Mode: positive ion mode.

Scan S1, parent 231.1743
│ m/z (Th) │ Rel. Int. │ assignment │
│ 69.0705 │ 13 │ C5H9+ │
│ 81.0704 │ 2 │  │
│ 95.0857 │ 2 │  │
│ 105.0702 │ 4 │ C8H9+ │
│ 107.0857 │ 2 │  │
│ 119.0493 │ 2 │  │
│ 119.0857 │ 6 │ C9H11+ │
│ 131.0849 │ 4 │  │
│ 133.1010 │ 17 │ C10H13+ │
│ 147.1168 │ 14 │ C11H15+ │
│ 157.1009 │ 7 │ C12H13+ │
│ 159.1175 │ 3 │  │
│ 161.0960 │ 100 │ C11H13O+ │
│ 171.1165 │ 6 │ C13H15+ │
│ 173.1327 │ 3 │  │
│ 175.1118 │ 15 │ C12H15O+ │
│ 185.1324 │ 6 │ C14H17+ │
│ 187.1482 │ 4 │  │
│ 189.1271 │ 6 │ C13H17O+ │
│ 190.1349 │ 4 │  │
│ 213.1640 │ 6 │ C16H21+ │
│ 231.1742 │ 72 │ C16H23O+ precursor │
Ion formula C16H23O+; adduct and structure open. Eluted at 8.4 min.

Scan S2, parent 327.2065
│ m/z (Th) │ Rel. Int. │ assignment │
│ 67.0548 │ 1 │  │
│ 86.0606 │ 69 │ C4H8NO+ │
│ 94.0653 │ 5 │ C6H8N+ │
│ 109.1022 │ 1 │  │
│ 133.0650 │ 2 │  │
│ 134.0959 │ 1 │  │
│ 136.0755 │ 10 │ C8H10NO+ │
│ 145.0648 │ 4 │  │
│ 152.1070 │ 76 │ C9H14NO+ │
│ 169.1014 │ 2 │  │
│ 179.1179 │ 100 │ C10H15N2O+ │
│ 195.7821 │ 1 │  │
│ 196.0885 │ 3 │  │
│ 197.1326 │ 5 │ C15H17+ │
│ 207.1161 │ 4 │ C16H15+ │
│ 224.1438 │ 2 │  │
│ 225.1030 │ 2 │  │
│ 225.1273 │ 34 │ C16H17O+ │
│ 242.1537 │ 41 │ C16H20NO+ │
│ 268.2635 │ 1 │  │
│ 303.3235 │ 1 │  │
│ 327.2049 │ 5 │ C20H27N2O2+ precursor │
Ion formula C20H27N2O2+; adduct and structure open. Eluted at 8.4 min.

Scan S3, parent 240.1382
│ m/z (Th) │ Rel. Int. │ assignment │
│ 56.0502 │ 100 │ C3H6N+ │
│ 69.8816 │ 6 │  │
│ 91.0546 │ 43 │ C7H7+ │
│ 129.0701 │ 35 │ C10H9+ │
│ 143.0854 │ 54 │ C11H11+ │
│ 169.1010 │ 22 │ C13H13+ │
│ 171.1166 │ 34 │ C13H15+ │
│ 181.1010 │ 8 │ C14H13+ │
│ 212.1430 │ 31 │ C15H18N+ │
│ 219.2503 │ 17 │  │
│ 240.1385 │ 13 │ C16H18NO+ precursor │
Ion formula C16H18NO+; adduct and structure open. Eluted at 8.5 min.

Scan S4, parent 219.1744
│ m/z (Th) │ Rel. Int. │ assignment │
│ 105.0701 │ 2 │ C8H9+ │
│ 107.0855 │ 3 │ C8H11+ │
│ 109.0653 │ 2 │ C7H9O+ │
│ 119.0855 │ 2 │ C9H11+ │
│ 121.1010 │ 3 │ C9H13+ │
│ 131.0862 │ 2 │ C10H11+ │
│ 133.1012 │ 4 │ C10H13+ │
│ 135.0803 │ 3 │ C9H11O+ │
│ 145.1011 │ 3 │ C11H13+ │
│ 149.1327 │ 1 │ C11H17+ │
│ 159.1175 │ 2 │ C12H15+ │
│ 161.0961 │ 2 │ C11H13O+ │
│ 161.1323 │ 3 │ C12H17+ │
│ 173.1324 │ 2 │ C13H17+ │
│ 175.1477 │ 1 │ C13H19+ │
│ 177.1280 │ 2 │ C12H17O+ │
│ 203.1429 │ 27 │ C14H19O+ │
│ 217.0827 │ 11 │  │
│ 219.1743 │ 100 │ C15H23O+ precursor │
Ion formula C15H23O+; adduct and structure open. Eluted at 8.5 min.

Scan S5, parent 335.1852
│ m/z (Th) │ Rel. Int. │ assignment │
│ 103.0542 │ 3 │  │
│ 105.0337 │ 2 │  │
│ 115.0542 │ 5 │ C9H7+ │
│ 117.0701 │ 33 │ C9H9+ │
│ 129.0697 │ 2 │  │
│ 131.0489 │ 4 │  │
│ 145.0647 │ 34 │ C10H9O+ │
│ 173.0597 │ 100 │ C11H9O2+ │
│ 217.0860 │ 9 │ C13H13O3+ │
│ 221.0093 │ 2 │  │
C19H27O5+; most likely C19H26O5 as [M+H]+. No structure assigned. Eluted at 8.5 min.

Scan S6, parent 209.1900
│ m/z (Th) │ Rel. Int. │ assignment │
│ 55.0548 │ 7 │ C4H7+ │
│ 57.0705 │ 23 │ C4H9+ │
│ 59.0498 │ 10 │ C3H7O+ │
│ 69.0703 │ 11 │ C5H9+ │
│ 81.0702 │ 7 │ C6H9+ │
│ 83.0861 │ 21 │ C6H11+ │
│ 85.1017 │ 30 │ C6H13+ │
│ 93.0701 │ 8 │ C7H9+ │
│ 95.0860 │ 29 │ C7H11+ │
│ 97.0651 │ 7 │ C6H9O+ │
│ 107.0858 │ 23 │ C8H11+ │
│ 109.1013 │ 19 │ C8H13+ │
│ 111.0809 │ 10 │ C7H11O+ │
│ 121.1016 │ 12 │ C9H13+ │
│ 123.1171 │ 6 │ C9H15+ │
│ 125.0962 │ 27 │ C8H13O+ │
│ 135.1170 │ 34 │ C10H15+ │
│ 153.1274 │ 43 │ C10H17O+ │
│ 167.1431 │ 12 │ C11H19O+ │
│ 191.1799 │ 8 │ C14H23+ │
│ 203.9377 │ 10 │  │
│ 209.1900 │ 100 │ C14H25O+ precursor │
Ion formula C14H25O+; adduct and structure open. Eluted at 8.8 min.
Chance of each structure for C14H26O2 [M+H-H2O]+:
2,4,7,9-Tetramethyl-5-decyne-4,7-diol, CC(C)CC(C)(O)C#CC(C)(O)CC(C)C, p=0.30
none of these, p=0.70

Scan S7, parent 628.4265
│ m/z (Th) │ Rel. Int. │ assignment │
│ 59.0498 │ 100 │ C3H7O+ │
│ 85.0654 │ 6 │ C5H9O+ │
│ 103.0757 │ 22 │ C5H11O2+ │
│ 115.0757 │ 8 │ C6H11O2+ │
│ 131.0704 │ 71 │ C6H11O3+ │
│ 255.2491 │ 5 │  │
│ 293.8884 │ 5 │  │
C30H62NO12+; most likely C30H58O12 as [M+NH4]+. No structure assigned. Eluted at 8.8 min.

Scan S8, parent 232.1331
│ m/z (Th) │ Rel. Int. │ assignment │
│ 58.0315 │ 1 │  │
│ 58.0352 │ 1 │  │
│ 96.0448 │ 1 │ C5H6NO+ │
│ 144.0809 │ 1 │ C10H10N+ │
│ 160.0760 │ 1 │ C10H10NO+ │
│ 175.0627 │ 1 │  │
│ 175.0991 │ 3 │  │
│ 176.0704 │ 1 │ C10H10NO2+ │
│ 176.1071 │ 1 │ C11H14NO+ │
│ 176.1435 │ 1 │ C12H18N+ │
│ 188.0705 │ 15 │ C11H10NO2+ │
│ 188.1432 │ 1 │ C13H18N+ │
│ 202.0864 │ 1 │ C12H12NO2+ │
│ 203.0940 │ 50 │ C12H13NO2+• │
│ 204.1019 │ 21 │ C12H14NO2+ │
│ 204.1376 │ 1 │ C13H18NO+ │
│ 232.1330 │ 100 │ C14H18NO2+ precursor │
Level 2: 7-Diethylamino-4-methylcoumarin | C14H17NO2 | [M+H]+ | CCN(CC)c1ccc2c(C)cc(=O)oc2c1. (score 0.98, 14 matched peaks). Eluted at 8.9 min.

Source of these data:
Source given for the study: environmental samples
Mass spectrometer: Q Exactive HF
Preparation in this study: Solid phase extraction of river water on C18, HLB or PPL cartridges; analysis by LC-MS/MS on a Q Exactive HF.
Extract: HLB solid phase extraction
Material: river water dissolved organic matter
Dataset: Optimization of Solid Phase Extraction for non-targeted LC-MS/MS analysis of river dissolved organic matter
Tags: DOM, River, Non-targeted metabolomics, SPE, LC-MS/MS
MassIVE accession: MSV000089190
